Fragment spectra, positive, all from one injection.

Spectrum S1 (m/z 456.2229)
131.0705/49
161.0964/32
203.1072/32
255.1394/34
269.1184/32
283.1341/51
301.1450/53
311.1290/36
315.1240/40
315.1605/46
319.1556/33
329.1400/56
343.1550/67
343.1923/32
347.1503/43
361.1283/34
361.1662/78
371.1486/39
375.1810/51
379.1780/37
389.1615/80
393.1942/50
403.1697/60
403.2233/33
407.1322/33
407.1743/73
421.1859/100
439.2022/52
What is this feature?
Ion C22H34NO9+, likely [M+NH4]+ of C22H30O9; structure open. Retention 7.3 min.
Assigned peaks: 131.0705 C6H11O3+ | 161.0964 C11H13O+ | 203.1072 C13H15O2+ | 311.1290 C19H19O4+ | 315.1605 C19H23O4+ | 343.1550 C20H23O5+ | 347.1503 C19H23O6+ | 361.1283 C19H21O7+ (loss of C3H13NO2) | 361.1662 C20H25O6+ (loss of C2H9NO3) | 371.1486 C21H23O6+ (loss of CH11NO3) | 375.1810 C21H27O6+ (loss of CH7NO3) | 421.1859 C22H29O8+ (loss of H2O + NH3)

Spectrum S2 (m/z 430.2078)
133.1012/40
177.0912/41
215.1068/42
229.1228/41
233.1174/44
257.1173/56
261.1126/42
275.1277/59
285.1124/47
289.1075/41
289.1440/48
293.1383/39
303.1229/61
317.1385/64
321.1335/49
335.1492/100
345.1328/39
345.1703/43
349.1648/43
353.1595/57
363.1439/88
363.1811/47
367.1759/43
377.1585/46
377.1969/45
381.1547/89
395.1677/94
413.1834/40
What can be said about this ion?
Ion C20H32NO9+, likely [M+NH4]+ of C20H28O9; structure open. Retention 7.3 min.
Assigned peaks: 133.1012 C10H13+ | 177.0912 C11H13O2+ | 215.1068 C14H15O2+ | 229.1228 C15H17O2+ | 233.1174 C14H17O3+ | 285.1124 C17H17O4+ | 289.1440 C17H21O4+ | 293.1383 C16H21O5+ | 303.1229 C17H19O5+ | 317.1385 C18H21O5+ | 321.1335 C17H21O6+ | 335.1492 C18H23O6+ (loss of C2H9NO3) | 345.1328 C19H21O6+ (loss of CH11NO3) | 349.1648 C19H25O6+ (loss of CH7NO3) | 353.1595 C18H25O7+ (loss of C2H7NO2) | 363.1439 C19H23O7+ (loss of CH9NO2) | 367.1759 C19H27O7+ (loss of CH5NO2) | 377.1585 C20H25O7+ (loss of 2 H2O + NH3) | 381.1547 C19H25O8+ (loss of CH7NO)

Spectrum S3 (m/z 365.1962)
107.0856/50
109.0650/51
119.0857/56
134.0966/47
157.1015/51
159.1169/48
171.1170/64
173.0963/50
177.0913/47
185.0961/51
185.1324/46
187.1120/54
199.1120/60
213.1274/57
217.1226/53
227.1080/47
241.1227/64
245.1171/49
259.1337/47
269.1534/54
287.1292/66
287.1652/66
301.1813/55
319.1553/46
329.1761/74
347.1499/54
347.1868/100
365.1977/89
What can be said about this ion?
Composition C20H29O6+; not identified further. Retention 7.4 min.
Assigned peaks: 107.0856 C8H11+ | 109.0650 C7H9O+ | 119.0857 C9H11+ | 157.1015 C12H13+ | 159.1169 C12H15+ | 171.1170 C13H15+ | 173.0963 C12H13O+ | 177.0913 C11H13O2+ | 185.0961 C13H13O+ | 185.1324 C14H17+ | 187.1120 C13H15O+ | 199.1120 C14H15O+ | 213.1274 C15H17O+ | 217.1226 C14H17O2+ | 245.1171 C15H17O3+ | 259.1337 C16H19O3+ | 269.1534 C18H21O2+ (loss of C2H8O4) | 287.1292 C17H19O4+ (loss of C3H10O2) | 287.1652 C18H23O3+ (loss of C2H6O3) | 319.1553 C18H23O5+ (loss of C2H6O) | 329.1761 C20H25O4+ (loss of 2 H2O) | 347.1868 C20H27O5+ (loss of H2O) | 365.1977 precursor

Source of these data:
Source given for the study: environmental samples
Instrument: Q Exactive
Study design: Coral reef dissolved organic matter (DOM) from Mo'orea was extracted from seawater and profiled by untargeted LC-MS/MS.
Material: seawater DOM (PPL extract)
Method: Q Exactive LC-MS/MS, PPL extract
Setting: coral reef, Mo'orea
Project: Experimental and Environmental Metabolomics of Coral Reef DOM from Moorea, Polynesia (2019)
